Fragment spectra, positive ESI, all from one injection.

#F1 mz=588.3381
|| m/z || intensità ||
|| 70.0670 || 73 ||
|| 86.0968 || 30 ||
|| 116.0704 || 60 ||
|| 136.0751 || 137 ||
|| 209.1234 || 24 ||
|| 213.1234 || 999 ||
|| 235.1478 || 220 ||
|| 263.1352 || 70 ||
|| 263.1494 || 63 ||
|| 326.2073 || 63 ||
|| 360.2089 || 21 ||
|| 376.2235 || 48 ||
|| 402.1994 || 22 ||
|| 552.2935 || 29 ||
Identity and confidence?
C30H46N5O7+; most likely C30H45N5O7 as [M+H]+. No structure assigned. Likely class: Polypeptides. Estimated probability 0.98. Retention 577 s.
Peak assignments: 116.0704 C5H10NO2+; 136.0751 C8H10NO+; 213.1234 C10H17N2O3+; 235.1478 C18H19+; 263.1352 C9H19N4O5+; 326.2073 C16H28N3O4+; 376.2235 C20H30N3O4+
Possible structures for C30H45N5O7 [M+H]+ (probability): CCC(C)C(NC(=O)C(NC(=O)C(N)Cc1ccc(O)cc1)C(C)C)C(=O)N1CCCC1C(=O)N1CCCC1C(=O)O (in silico): 14%; CC(C)CC(NC(=O)C(NC(=O)C(N)Cc1ccc(O)cc1)C(C)C)C(=O)N1CCCC1C(=O)N1CCCC1C(=O)O (in silico): 7%; other: 79%

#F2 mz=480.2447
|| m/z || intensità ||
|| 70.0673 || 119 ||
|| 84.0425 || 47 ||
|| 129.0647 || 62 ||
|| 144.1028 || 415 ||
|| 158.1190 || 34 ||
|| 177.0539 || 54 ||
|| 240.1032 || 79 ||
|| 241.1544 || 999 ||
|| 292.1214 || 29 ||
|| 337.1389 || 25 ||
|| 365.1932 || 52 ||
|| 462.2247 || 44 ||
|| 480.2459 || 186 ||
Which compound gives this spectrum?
C22H34N5O7+; most likely C22H33N5O7 as [M+H]+. No structure assigned. Estimated probability 0.90. Retention 578 s.
Peak assignments: 144.1028 C7H14NO2+; 240.1032 C15H14NO2+; 241.1544 C12H21N2O3+; 480.2459 C22H34N5O7+ precursor

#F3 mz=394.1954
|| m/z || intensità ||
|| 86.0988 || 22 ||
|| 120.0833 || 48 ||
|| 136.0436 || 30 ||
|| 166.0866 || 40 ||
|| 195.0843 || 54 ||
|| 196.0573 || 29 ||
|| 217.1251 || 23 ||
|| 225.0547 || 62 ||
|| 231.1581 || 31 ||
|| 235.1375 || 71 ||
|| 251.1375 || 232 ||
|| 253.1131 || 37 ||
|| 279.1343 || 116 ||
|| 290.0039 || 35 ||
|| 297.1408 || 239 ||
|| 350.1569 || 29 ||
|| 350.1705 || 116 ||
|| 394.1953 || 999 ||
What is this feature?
C17H29N3NaO6+; most likely C17H29N3O6 as [M+Na]+. No structure assigned. Likely class: Carboxylic acids and derivatives. Another ion of the same compound would help confirm this. Estimated probability 0.93. Retention 578 s.
Peak assignments: 166.0866 C9H12NO2+; 251.1375 C11H20N2NaO3+; 279.1343 C14H19N2O4+; 297.1408 C12H22N2NaO5+ (loss of C5H7NO); 350.1569 C16H25NNaO6+ (loss of CH4N2); 394.1953 C17H29N3NaO6+ precursor

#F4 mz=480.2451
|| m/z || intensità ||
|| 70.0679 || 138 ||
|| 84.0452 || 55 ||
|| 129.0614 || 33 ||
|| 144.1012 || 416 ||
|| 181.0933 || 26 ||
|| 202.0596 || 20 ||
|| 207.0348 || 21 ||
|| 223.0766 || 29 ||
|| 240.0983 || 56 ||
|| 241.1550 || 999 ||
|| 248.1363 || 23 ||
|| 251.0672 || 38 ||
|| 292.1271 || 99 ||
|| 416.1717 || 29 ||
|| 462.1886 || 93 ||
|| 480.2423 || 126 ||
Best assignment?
C22H34N5O7+; most likely C22H33N5O7 as [M+H]+. No structure assigned. Estimated probability 0.90. Retention 574 s.
Peak assignments: 84.0452 C4H6NO+; 240.0983 C10H14N3O4+; 241.1550 C12H21N2O3+; 480.2423 C22H34N5O7+ precursor

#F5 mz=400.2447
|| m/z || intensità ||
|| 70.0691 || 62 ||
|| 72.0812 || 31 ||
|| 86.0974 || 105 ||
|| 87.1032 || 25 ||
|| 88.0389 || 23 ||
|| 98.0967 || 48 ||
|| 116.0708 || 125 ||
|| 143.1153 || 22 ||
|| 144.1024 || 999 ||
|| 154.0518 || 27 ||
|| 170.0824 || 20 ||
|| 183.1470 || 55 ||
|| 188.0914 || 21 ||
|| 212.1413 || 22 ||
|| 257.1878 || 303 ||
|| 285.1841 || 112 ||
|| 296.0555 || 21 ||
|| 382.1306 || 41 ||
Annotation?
C19H34N3O6+; most likely C19H33N3O6 as [M+H]+. No structure assigned. Likely class: Carboxylic acids and derivatives. Estimated probability 0.96. Retention 572 s.
Peak assignments: 86.0974 C5H12N+; 98.0967 C6H12N+; 116.0708 C5H10NO2+; 144.1024 C7H14NO2+; 257.1878 C13H25N2O3+; 285.1841 C17H23N3O+•

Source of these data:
Source given for the study: vinegar
Mass spectrometer: Agilent 5977B,  TripleTOF5600
This injection: material: commercial vinegar
Data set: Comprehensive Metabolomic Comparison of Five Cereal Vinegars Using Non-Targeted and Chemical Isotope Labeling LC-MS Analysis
